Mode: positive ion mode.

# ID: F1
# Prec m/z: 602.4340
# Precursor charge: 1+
84.0812 31
86.0969 448 C5H12N+
146.0960 27
170.0961 137 C12H12N+
171.1041 77
172.1113 28
174.0912 251 C11H12NO+
202.0860 56 C12H12NO2+
234.0581 103 C12H12NO2S+
319.1473 115 C17H23N2O2S+
336.1735 999 C17H26N3O2S+
337.1759 82
602.4340 22 precursor
//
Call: Ion C35H60N3O3S+, likely [M+H]+ of C35H59N3O3S; structure open. Likely class: Naphthalenes. Elutes at 0.1 min.
Candidates for C35H59N3O3S [M+H]+, with the chance of each: CCCCCCCCCCCCCCCCCC(=O)NCCCCCNS(=O)(=O)c1cccc2c(N(C)C)cccc12 (in silico): 21%; something else: 79%

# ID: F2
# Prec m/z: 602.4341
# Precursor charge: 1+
84.0813 41 C5H10N+
86.0969 502 C5H12N+
170.0961 173 C12H12N+
171.1040 85
172.1113 35
174.0912 251 C11H12NO+
186.0916 40 C12H12NO+
202.0861 62 C12H12NO2+
234.0582 110 C12H12NO2S+
319.1461 109
336.1735 999 C17H26N3O2S+
337.1768 86
602.4316 32 precursor
//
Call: Ion C35H60N3O3S+, likely [M+H]+ of C35H59N3O3S; structure open. Likely class: Naphthalenes. Elutes at 0.4 min.
Candidates for C35H59N3O3S [M+H]+, with the chance of each: CCCCCCCCCCCCCCCCCC(=O)NCCCCCNS(=O)(=O)c1cccc2c(N(C)C)cccc12 (in silico): 21%; something else: 79%

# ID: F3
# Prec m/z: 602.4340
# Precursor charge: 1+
84.0812 30
86.0969 447 C5H12N+
146.0963 30
170.0959 139 C12H12N+
171.1042 68
172.1118 34
174.0912 246 C11H12NO+
186.0914 31
202.0863 61 C12H12NO2+
234.0578 113 C12H12NO2S+
319.1468 123
336.1734 999 C17H26N3O2S+
337.1763 83
602.4345 25 precursor
//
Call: Ion C35H60N3O3S+, likely [M+H]+ of C35H59N3O3S; structure open. Likely class: Naphthalenes. Elutes at 0.0 min.
Candidates for C35H59N3O3S [M+H]+, with the chance of each: CCCCCCCCCCCCCCCCCC(=O)NCCCCCNS(=O)(=O)c1cccc2c(N(C)C)cccc12 (in silico): 21%; something else: 79%

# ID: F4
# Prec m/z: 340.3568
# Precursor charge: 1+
69.0705 6
296.2617 8
296.2944 176 C19H38NO+ (loss of C3H8)
340.3568 999 precursor
//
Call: The ion is C22H46NO+. Elutes at 0.2 min.
Candidates, with the chance of each: Docosanamide, CCCCCCCCCCCCCCCCCCCCCC(N)=O as [M+H]+: 12%; dimethyl-(2-oxoheptadecyl)-propylazanium, CCCCCCCCCCCCCCCC(=O)C[N+](C)(C)CCC as [M]+: 3%; something else: 85%

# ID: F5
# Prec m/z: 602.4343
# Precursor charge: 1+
84.0814 44 C5H10N+
86.0968 489 C5H12N+
160.0755 20
170.0961 155 C12H12N+
171.1037 87
172.1115 48 C12H14N+
174.0911 264 C11H12NO+
202.0857 63 C12H12NO2+
234.0578 100 C12H12NO2S+
319.1474 117 C17H23N2O2S+
336.1734 999 C17H26N3O2S+
337.1763 71
602.4342 24 precursor
//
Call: Ion C35H60N3O3S+, likely [M+H]+ of C35H59N3O3S; structure open. Likely class: Naphthalenes. Elutes at 0.3 min.
Candidates for C35H59N3O3S [M+H]+, with the chance of each: CCCCCCCCCCCCCCCCCC(=O)NCCCCCNS(=O)(=O)c1cccc2c(N(C)C)cccc12 (in silico): 21%; something else: 79%

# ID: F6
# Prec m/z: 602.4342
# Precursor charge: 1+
84.0812 45 C5H10N+
86.0969 471 C5H12N+
146.0965 26
170.0960 151 C12H12N+
171.1038 83
172.1119 29
174.0911 249 C11H12NO+
186.0908 31
202.0860 61 C12H12NO2+
234.0575 107
319.1472 104 C17H23N2O2S+
336.1734 999 C17H26N3O2S+
337.1768 84
//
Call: Ion C35H60N3O3S+, likely [M+H]+ of C35H59N3O3S; structure open. Likely class: Naphthalenes. Elutes at 0.2 min.
Candidates for C35H59N3O3S [M+H]+, with the chance of each: CCCCCCCCCCCCCCCCCC(=O)NCCCCCNS(=O)(=O)c1cccc2c(N(C)C)cccc12 (in silico): 21%; something else: 79%

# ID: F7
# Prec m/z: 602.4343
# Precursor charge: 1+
84.0812 31
86.0969 465 C5H12N+
170.0959 137 C12H12N+
171.1035 81
174.0912 254 C11H12NO+
202.0859 38
234.0575 109
319.1475 110 C17H23N2O2S+
336.1736 999 C17H26N3O2S+
337.1775 86
//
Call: Ion C35H60N3O3S+, likely [M+H]+ of C35H59N3O3S; structure open. Likely class: Naphthalenes. Elutes at 0.6 min.
Candidates for C35H59N3O3S [M+H]+, with the chance of each: CCCCCCCCCCCCCCCCCC(=O)NCCCCCNS(=O)(=O)c1cccc2c(N(C)C)cccc12 (in silico): 21%; something else: 79%

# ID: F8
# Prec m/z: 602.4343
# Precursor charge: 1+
84.0812 23
86.0969 534 C5H12N+
170.0962 171 C12H12N+
171.1036 84
172.1114 22
174.0912 268 C11H12NO+
186.0901 26
202.0862 32
234.0581 105 C12H12NO2S+
319.1473 122 C17H23N2O2S+
336.1736 999 C17H26N3O2S+
337.1761 88
//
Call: Ion C35H60N3O3S+, likely [M+H]+ of C35H59N3O3S; structure open. Likely class: Naphthalenes. Elutes at 0.6 min.
Candidates for C35H59N3O3S [M+H]+, with the chance of each: CCCCCCCCCCCCCCCCCC(=O)NCCCCCNS(=O)(=O)c1cccc2c(N(C)C)cccc12 (in silico): 21%; something else: 79%

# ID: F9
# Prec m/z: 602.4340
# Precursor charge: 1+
84.0812 44 C5H10N+
86.0969 402 C5H12N+
170.0962 126 C12H12N+
171.1039 101 C12H13N+•
174.0912 246 C11H12NO+
186.0907 21
202.0854 60
234.0574 123
319.1479 127
336.1734 999 C17H26N3O2S+
337.1751 89
//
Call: Ion C35H60N3O3S+, likely [M+H]+ of C35H59N3O3S; structure open. Likely class: Naphthalenes. Elutes at 0.4 min.
Candidates for C35H59N3O3S [M+H]+, with the chance of each: CCCCCCCCCCCCCCCCCC(=O)NCCCCCNS(=O)(=O)c1cccc2c(N(C)C)cccc12 (in silico): 21%; something else: 79%

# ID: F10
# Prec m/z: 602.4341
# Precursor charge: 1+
84.0812 46 C5H10N+
86.0968 469 C5H12N+
170.0960 147 C12H12N+
171.1031 53
172.1116 27
174.0910 248 C11H12NO+
202.0853 61
234.0579 126 C12H12NO2S+
319.1479 108
336.1735 999 C17H26N3O2S+
337.1758 84
//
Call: Ion C35H60N3O3S+, likely [M+H]+ of C35H59N3O3S; structure open. Likely class: Naphthalenes. Elutes at 0.3 min.
Candidates for C35H59N3O3S [M+H]+, with the chance of each: CCCCCCCCCCCCCCCCCC(=O)NCCCCCNS(=O)(=O)c1cccc2c(N(C)C)cccc12 (in silico): 21%; something else: 79%

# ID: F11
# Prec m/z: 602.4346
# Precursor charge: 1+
86.0968 503 C5H12N+
170.0963 275 C12H12N+
174.0912 221 C11H12NO+
234.0582 86 C12H12NO2S+
336.1740 999 C17H26N3O2S+
369.0755 70
540.2502 58
589.5796 58
//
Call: Ion C35H60N3O3S+, likely [M+H]+ of C35H59N3O3S; structure open. Likely class: Naphthalenes. Elutes at 0.7 min.
Candidates for C35H59N3O3S [M+H]+, with the chance of each: CCCCCCCCCCCCCCCCCC(=O)NCCCCCNS(=O)(=O)c1cccc2c(N(C)C)cccc12 (in silico): 21%; something else: 79%

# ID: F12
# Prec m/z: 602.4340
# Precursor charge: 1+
84.0812 39
86.0969 494 C5H12N+
170.0962 149 C12H12N+
171.1044 74
172.1117 43 C12H14N+
174.0911 259 C11H12NO+
202.0861 61 C12H12NO2+
234.0574 105
319.1454 101
336.1734 999 C17H26N3O2S+
337.1765 69
//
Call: Ion C35H60N3O3S+, likely [M+H]+ of C35H59N3O3S; structure open. Likely class: Naphthalenes. Elutes at 0.2 min.
Candidates for C35H59N3O3S [M+H]+, with the chance of each: CCCCCCCCCCCCCCCCCC(=O)NCCCCCNS(=O)(=O)c1cccc2c(N(C)C)cccc12 (in silico): 21%; something else: 79%

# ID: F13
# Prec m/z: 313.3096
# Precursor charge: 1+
57.0706 999 C4H9+
71.0861 837 C5H11+
79.0719 144
85.1021 183 C6H13+
89.0601 149
103.0753 166 C5H11O2+
120.0079 143
223.7697 128
285.2789 272 C18H37O2+ (loss of C2H4)
//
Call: Ion C20H41O2+, likely [M+H]+ of C20H40O2; structure open. Likely class: Fatty Acyls. Elutes at 0.5 min.
Candidates for C20H40O2 [M+H]+, with the chance of each: ethyl stearate, CCCCCCCCCCCCCCCCCC(=O)OCC: 32%; eicosanoate, CCCCCCCCCCCCCCCCCCCC(=O)O: 10%; something else: 58%

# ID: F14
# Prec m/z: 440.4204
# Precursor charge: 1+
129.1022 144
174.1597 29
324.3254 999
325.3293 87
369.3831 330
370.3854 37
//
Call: No annotation. Elutes at 0.4 min.

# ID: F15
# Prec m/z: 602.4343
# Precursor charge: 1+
84.0815 34
86.0968 487 C5H12N+
96.1325 22
170.0963 130 C12H12N+
171.1040 108 C12H13N+•
174.0916 214 C11H12NO+
184.0762 23
202.0857 46 C12H12NO2+
210.8382 22
234.0582 102 C12H12NO2S+
319.1464 122
336.1738 999 C17H26N3O2S+
337.1765 79
495.7312 26
//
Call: Ion C35H60N3O3S+, likely [M+H]+ of C35H59N3O3S; structure open. Likely class: Naphthalenes. Elutes at 0.6 min.
Candidates for C35H59N3O3S [M+H]+, with the chance of each: CCCCCCCCCCCCCCCCCC(=O)NCCCCCNS(=O)(=O)c1cccc2c(N(C)C)cccc12 (in silico): 21%; something else: 79%

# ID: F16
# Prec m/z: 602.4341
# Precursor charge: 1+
84.0813 46 C5H10N+
86.0969 537 C5H12N+
170.0957 125
171.1037 77
172.1118 46 C12H14N+
174.0910 235 C11H12NO+
202.0857 50 C12H12NO2+
234.0578 105 C12H12NO2S+
319.1462 105
336.1734 999 C17H26N3O2S+
337.1762 76
//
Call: Ion C35H60N3O3S+, likely [M+H]+ of C35H59N3O3S; structure open. Likely class: Naphthalenes. Elutes at 0.4 min.
Candidates for C35H59N3O3S [M+H]+, with the chance of each: CCCCCCCCCCCCCCCCCC(=O)NCCCCCNS(=O)(=O)c1cccc2c(N(C)C)cccc12 (in silico): 21%; something else: 79%

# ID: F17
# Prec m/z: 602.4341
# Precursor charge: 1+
84.0812 48 C5H10N+
86.0969 478 C5H12N+
146.0961 38
170.0962 156 C12H12N+
171.1039 85
172.1111 42
174.0911 258 C11H12NO+
186.0919 21
202.0859 68 C12H12NO2+
234.0582 131 C12H12NO2S+
319.1474 109 C17H23N2O2S+
336.1735 999 C17H26N3O2S+
337.1761 91
//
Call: Ion C35H60N3O3S+, likely [M+H]+ of C35H59N3O3S; structure open. Likely class: Naphthalenes. Elutes at 0.3 min.
Candidates for C35H59N3O3S [M+H]+, with the chance of each: CCCCCCCCCCCCCCCCCC(=O)NCCCCCNS(=O)(=O)c1cccc2c(N(C)C)cccc12 (in silico): 21%; something else: 79%

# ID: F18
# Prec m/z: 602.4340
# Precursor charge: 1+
72.0448 25
84.0813 33
86.0969 502 C5H12N+
170.0960 206 C12H12N+
171.1039 81
172.1123 20
174.0911 271 C11H12NO+
186.0917 24
202.0859 69 C12H12NO2+
234.0576 103
319.1458 123
336.1734 999 C17H26N3O2S+
337.1769 73
//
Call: Ion C35H60N3O3S+, likely [M+H]+ of C35H59N3O3S; structure open. Likely class: Naphthalenes. Elutes at 0.5 min.
Candidates for C35H59N3O3S [M+H]+, with the chance of each: CCCCCCCCCCCCCCCCCC(=O)NCCCCCNS(=O)(=O)c1cccc2c(N(C)C)cccc12 (in silico): 21%; something else: 79%

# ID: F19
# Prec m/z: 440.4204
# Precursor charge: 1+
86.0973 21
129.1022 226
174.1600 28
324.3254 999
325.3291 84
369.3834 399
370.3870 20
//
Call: Unassigned. Elutes at 0.5 min.

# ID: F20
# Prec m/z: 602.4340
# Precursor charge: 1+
72.0447 21
84.0810 21
86.0969 430 C5H12N+
146.0961 50 C10H12N+
170.0964 82 C12H12N+
171.1040 88
174.0910 243 C11H12NO+
202.0855 56
234.0576 101
319.1479 132
336.1734 999 C17H26N3O2S+
337.1758 79
602.4324 25 precursor
//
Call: Ion C35H60N3O3S+, likely [M+H]+ of C35H59N3O3S; structure open. Likely class: Naphthalenes. Elutes at 0.5 min.
Candidates for C35H59N3O3S [M+H]+, with the chance of each: CCCCCCCCCCCCCCCCCC(=O)NCCCCCNS(=O)(=O)c1cccc2c(N(C)C)cccc12 (in silico): 21%; something else: 79%

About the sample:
Source given for the study: environmental samples
This injection: method: carboxylic derivatization
Title: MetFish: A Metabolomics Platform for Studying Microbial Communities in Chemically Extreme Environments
